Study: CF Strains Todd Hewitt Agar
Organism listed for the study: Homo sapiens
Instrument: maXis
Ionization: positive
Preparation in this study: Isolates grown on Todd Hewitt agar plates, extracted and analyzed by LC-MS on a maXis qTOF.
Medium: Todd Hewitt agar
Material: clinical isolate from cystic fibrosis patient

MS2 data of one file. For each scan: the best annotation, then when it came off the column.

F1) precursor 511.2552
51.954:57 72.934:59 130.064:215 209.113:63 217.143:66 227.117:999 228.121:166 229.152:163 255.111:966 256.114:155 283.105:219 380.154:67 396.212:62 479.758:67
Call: C27H35N4O6+; most likely C27H34N4O6 as [M+H]+. No structure assigned. Observed at 4.7 min.
Annotated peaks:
  130.064 C9H8N+
  209.113 C7H17N2O5+
  227.117 C14H15N2O+
  229.152 C11H21N2O3+
  255.111 C15H15N2O2+
  396.212 C19H30N3O6+

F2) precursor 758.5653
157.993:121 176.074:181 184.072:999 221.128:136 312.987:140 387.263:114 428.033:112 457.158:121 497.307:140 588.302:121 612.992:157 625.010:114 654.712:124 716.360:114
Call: phosphatidylcholine; PC 34:2; C42H80NO8P; [M+H]+. Observed at 8.2 min.
Annotated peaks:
  184.072 C5H15NO4P+
  221.128 C10H22O3P+
  387.263 C21H40O4P+

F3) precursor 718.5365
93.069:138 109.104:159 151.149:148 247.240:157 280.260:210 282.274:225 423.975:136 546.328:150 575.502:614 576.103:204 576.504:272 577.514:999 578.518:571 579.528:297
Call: [M+H]+ of PE 34:1, C39H76NO8P (rule-based lipid annotation). Observed at 7.6 min.
Annotated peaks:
  93.069 C7H9+
  247.240 C18H31+
  280.260 C18H34NO+
  575.502 C37H67O4+
  577.514 C37H69O4+

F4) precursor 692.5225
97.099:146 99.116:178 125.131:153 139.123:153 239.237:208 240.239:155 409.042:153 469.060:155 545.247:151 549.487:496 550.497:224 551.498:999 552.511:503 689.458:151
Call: PE 32:0, C37H74NO8P, [M+H]+; phosphatidylethanolamine by its class-specific fragments. Observed at 8.0 min.
Annotated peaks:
  99.116 C7H15+
  125.131 C9H17+
  239.237 C16H31O+
  549.487 C35H65O4+
  550.497 C31H69NO4P+
  551.498 C35H67O4+

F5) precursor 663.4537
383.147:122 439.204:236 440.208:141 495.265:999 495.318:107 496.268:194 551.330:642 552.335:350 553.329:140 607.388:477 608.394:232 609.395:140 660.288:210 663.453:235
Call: Formula C42H63O4P, ion [M+H]+. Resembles Tris(2,4-di-tert-butylphenyl)phosphate (CC(C)(C)c1ccc(OP(=O)(Oc2ccc(C(C)(C)C)cc2C(C)(C)C)Oc2ccc(C(C)(C)C)cc2C(C)(C)C)c(C(C)(C)C)c1) but not peak for peak; possibly an isomer. Observed at 8.7 min.
Annotated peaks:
  439.204 C26H32O4P+
  495.265 C30H40O4P+
  551.330 C34H48O4P+
  607.388 C38H56O4P+ loss of C4H8
  663.453 precursor
